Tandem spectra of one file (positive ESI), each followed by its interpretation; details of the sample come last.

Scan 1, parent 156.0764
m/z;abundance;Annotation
70.979;2;
81.044;12;C4H5N2+ (*Cc1cnc[nH]1)
82.052;20;
83.060;40;C4H7N2+ (*Cc1cnc[nH]1)
84.062;2;
84.080;2;
84.960;2;
86.993;2;
93.044;45;C5H5N2+
94.048;2;
95.060;5;C5H7N2+
97.966;2;
105.005;2;
110.071;100;C5H8N3+ histidine immonium
111.055;6;C5H7N2O+
111.073;3;
112.087;4;
121.038;2;
Result: C6H9N3O2, seen as [M+H]+. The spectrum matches histidine, NC(Cc1cnc[nH]1)C(=O)O (MSI level 2). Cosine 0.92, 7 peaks. Observed at 0.2 min.

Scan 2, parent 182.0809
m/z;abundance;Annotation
77.037;5;C6H5+
84.081;4;
91.054;100;C7H7+
92.054;5;
95.049;48;C6H7O+
96.053;6;
103.053;5;
107.047;18;C7H7O+
109.065;6;C7H9O+
110.069;6;
110.976;11;
118.064;5;
119.049;61;C8H7O+
123.044;54;C7H7O2+
124.047;6;
128.988;6;
136.075;43;C8H10NO+
147.043;15;C9H7O2+
Result: Tentative: Tyrosine (C9H11NO3, [M+H]+), NC(Cc1ccc(O)cc1)C(=O)O, or a close isomer. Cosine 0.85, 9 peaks. Observed at 0.4 min.

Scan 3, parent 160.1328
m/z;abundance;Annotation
59.051;2;
60.080;6;C3H10N+
70.065;5;C4H8N+
83.050;33;C5H7O+
84.044;6;C4H6NO+
84.081;7;C5H10N+
84.960;17;
85.028;3;
97.967;3;
98.976;3;
100.075;12;C5H10NO+
101.060;73;C5H9O2+
102.067;3;
102.091;9;C5H12NO+
115.028;3;
121.084;3;
158.118;29;
160.133;100;C8H18NO2+ (precursor)
Result: Composition C8H18NO2+; not identified further. Confidence 1.00. Observed at 0.3 min.

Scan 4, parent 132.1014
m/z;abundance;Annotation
69.056;3;
69.070;18;C5H9+
70.074;4;
73.064;3;
84.044;13;C4H6NO+
86.096;100;C5H12N+
87.099;6;
Result: Composition C6H14NO2+; not identified further. Class: Carboxylic acids and derivatives. Possibly formed in the source. Confidence 1.00. Observed at 0.4 min.

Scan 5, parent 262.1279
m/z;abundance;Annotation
84.081;11;C5H10N+
84.960;11;
85.029;100;C4H5O2+
103.038;9;C4H7O3+
110.976;10;
122.071;16;
128.985;11;
138.971;9;
144.101;13;C7H14NO2+
147.033;11;
156.980;27;
162.968;10;
172.953;9;
174.991;17;
175.027;10;
193.002;8;
193.038;9;
262.128;21;C11H20NO6+ (precursor)
Result: [M+H]+ of CAR 4:1;O2, C11H19NO6 (rule-based lipid annotation). The places of the oxygens and of any double bond are not determined. Observed at 0.4 min.

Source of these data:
Organism: Acinonyx jubatus
Acquired on: maXis
Material: feces
Treatment: original diet (Special Beef)
Health: healthy
Method: C18 positive ESI maXis
Study: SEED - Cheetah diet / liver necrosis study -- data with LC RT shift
